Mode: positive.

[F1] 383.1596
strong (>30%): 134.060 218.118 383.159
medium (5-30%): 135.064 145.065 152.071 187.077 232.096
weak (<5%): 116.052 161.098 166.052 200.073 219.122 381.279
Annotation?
Main product ions: 218.118 C13H16NO2+, 134.060 C8H8NO+. Likely formula C21H22N2O5 ([M+H]+, ion C21H23N2O5+). Retention 7.3 min.

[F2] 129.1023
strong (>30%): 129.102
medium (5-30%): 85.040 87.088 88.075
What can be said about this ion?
Fragment formulas: 88.075 C4H10NO+, 85.040 C3H5N2O+. The ion is C6H13N2O+. Retention 14.6 min.

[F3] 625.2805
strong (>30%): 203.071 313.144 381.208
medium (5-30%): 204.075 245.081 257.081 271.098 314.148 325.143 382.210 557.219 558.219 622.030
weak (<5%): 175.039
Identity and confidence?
Fragments: 557.219 C33H33O8+, 381.208 C24H29O4+, 325.143 C20H21O4+, 313.144 C19H21O4+, 245.081 C14H13O4+, 203.071 C12H11O3+. The ion is C38H41O8+. Likely class: Coumarins and derivatives. Retention 9.6 min.

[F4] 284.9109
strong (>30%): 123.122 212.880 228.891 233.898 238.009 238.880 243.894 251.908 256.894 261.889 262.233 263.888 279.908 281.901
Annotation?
Unknown. Retention 11.4 min.

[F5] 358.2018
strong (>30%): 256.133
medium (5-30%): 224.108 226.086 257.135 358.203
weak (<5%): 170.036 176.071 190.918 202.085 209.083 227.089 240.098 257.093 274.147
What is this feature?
The ion is C21H28NO4+. Retention 7.5 min.

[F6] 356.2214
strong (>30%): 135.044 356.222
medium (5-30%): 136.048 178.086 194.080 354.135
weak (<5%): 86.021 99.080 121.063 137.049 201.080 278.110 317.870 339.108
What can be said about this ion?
Main product ions: 194.080 C10H12NO3+, 178.086 C10H12NO2+, 135.044 C8H7O2+. The ion is C22H30NO3+. Retention 7.0 min.

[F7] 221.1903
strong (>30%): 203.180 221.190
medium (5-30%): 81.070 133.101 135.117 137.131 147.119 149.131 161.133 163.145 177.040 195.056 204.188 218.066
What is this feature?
Fragments: 203.180 C15H23+, 133.101 C10H13+. The ion is C15H25O+. Likely class: Prenol lipids. Retention 8.0 min.

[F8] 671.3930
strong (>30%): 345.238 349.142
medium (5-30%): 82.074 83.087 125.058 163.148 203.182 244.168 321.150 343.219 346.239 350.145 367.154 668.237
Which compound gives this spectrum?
No confident match or formula. Retention 8.1 min.

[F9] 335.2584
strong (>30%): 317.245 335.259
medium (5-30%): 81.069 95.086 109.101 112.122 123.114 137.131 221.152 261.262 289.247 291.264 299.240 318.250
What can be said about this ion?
Peaks explained: 317.245 C21H33O2+, 109.101 C8H13+, 95.086 C7H11+. The ion is C21H35O3+. Retention 9.7 min.

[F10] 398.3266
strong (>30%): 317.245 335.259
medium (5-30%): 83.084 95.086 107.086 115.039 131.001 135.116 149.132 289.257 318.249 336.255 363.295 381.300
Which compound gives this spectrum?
Peaks explained: 381.300 C23H41O4+, 336.255 C20H34NO3+, 335.259 C21H35O3+, 135.116 C10H15+, 115.039 C5H7O3+, 95.086 C7H11+. The ion is C23H44NO4+. Retention 10.1 min.

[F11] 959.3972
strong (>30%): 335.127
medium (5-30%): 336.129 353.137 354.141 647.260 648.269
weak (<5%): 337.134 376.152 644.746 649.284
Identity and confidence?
No annotation. Retention 7.0 min.

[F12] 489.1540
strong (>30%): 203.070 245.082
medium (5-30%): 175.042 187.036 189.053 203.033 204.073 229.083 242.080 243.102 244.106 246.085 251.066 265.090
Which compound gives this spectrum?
Fragments: 245.082 C14H13O4+, 243.102 C15H15O3+, 203.070 C12H11O3+, 203.033 C11H7O4+, 189.053 C11H9O3+. The ion is C28H25O8+. Retention 6.4 min.

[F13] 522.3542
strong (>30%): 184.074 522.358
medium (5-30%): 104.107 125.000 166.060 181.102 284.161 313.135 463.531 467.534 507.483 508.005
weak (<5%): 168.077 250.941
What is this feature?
Fragments are those of a lysophosphatidylcholine. Mass fits LPC 18:1, C26H52NO7P, as [M+H]+. Double-bond position and branching are not determined. Retention 7.6 min.

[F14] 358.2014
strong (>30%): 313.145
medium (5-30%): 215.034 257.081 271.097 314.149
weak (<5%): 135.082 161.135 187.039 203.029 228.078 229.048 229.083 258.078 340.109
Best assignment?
Main product ions: 313.145 C19H21O4+, 271.097 C16H15O4+, 257.081 C15H13O4+, 215.034 C12H7O4+. The ion is C21H28NO4+. Retention 6.8 min.

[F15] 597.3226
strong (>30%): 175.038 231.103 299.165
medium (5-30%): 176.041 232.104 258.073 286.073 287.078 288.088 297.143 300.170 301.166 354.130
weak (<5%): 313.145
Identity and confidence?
The ion is C38H45O6+. Retention 8.2 min.

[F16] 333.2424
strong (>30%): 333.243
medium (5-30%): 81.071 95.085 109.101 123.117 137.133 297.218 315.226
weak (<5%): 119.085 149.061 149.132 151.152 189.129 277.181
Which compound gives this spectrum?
Main product ions: 123.117 C9H15+, 95.085 C7H11+, 81.071 C6H9+. The ion is C21H33O3+. Retention 9.2 min.

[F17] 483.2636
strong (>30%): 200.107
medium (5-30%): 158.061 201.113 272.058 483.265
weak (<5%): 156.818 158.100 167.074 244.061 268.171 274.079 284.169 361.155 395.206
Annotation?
Not annotated. Retention 7.0 min.

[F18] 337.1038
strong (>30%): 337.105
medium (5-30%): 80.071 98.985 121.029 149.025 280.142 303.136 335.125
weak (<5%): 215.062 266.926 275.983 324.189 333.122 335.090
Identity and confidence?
No annotation. Retention 7.7 min.

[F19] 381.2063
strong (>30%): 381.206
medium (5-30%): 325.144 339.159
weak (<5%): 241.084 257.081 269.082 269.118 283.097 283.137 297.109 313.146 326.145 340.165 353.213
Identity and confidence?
Fragment formulas: 339.159 C21H23O4+, 325.144 C20H21O4+, 313.146 C19H21O4+, 283.097 C17H15O4+, 269.082 C16H13O4+, 257.081 C15H13O4+. C24H28O4, [M+H]+: Clausarin or an isomer (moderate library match). C(C)(C)(C=C)c1c2c(c(O)c3cc(C(C)(C)C=C)c(=O)oc13)C=CC(C)(C)O2. Retention 9.9 min.

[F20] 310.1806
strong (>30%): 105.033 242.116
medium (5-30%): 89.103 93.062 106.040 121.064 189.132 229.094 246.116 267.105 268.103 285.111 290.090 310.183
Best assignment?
Assigned ions: 242.116 C15H16NO2+, 105.033 C7H5O+. The ion is C20H24NO2+. Retention 6.6 min.

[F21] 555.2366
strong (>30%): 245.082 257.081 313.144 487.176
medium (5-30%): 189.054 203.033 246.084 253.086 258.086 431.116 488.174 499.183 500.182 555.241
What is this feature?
Fragment formulas: 487.176 C29H27O7+, 313.144 C19H21O4+, 257.081 C15H13O4+, 253.086 C16H13O3+, 245.082 C14H13O4+, 189.054 C11H9O3+. Likely formula C34H34O7 ([M+H]+, ion C34H35O7+). Retention 9.6 min.

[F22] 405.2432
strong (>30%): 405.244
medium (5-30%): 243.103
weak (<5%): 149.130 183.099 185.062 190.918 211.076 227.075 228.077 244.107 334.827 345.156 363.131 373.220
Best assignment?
No confident match or formula. Retention 10.5 min.

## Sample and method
Organism or sample type: Citrus sinensis
Mass spectrometer: maXis 4G
Preparation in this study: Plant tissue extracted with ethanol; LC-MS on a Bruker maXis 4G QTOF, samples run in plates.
Genotype: rootstock: Swingle
Material: Roots
Strain: Hamlin
Health: Sick
Hlb disease rating: 3.5
Data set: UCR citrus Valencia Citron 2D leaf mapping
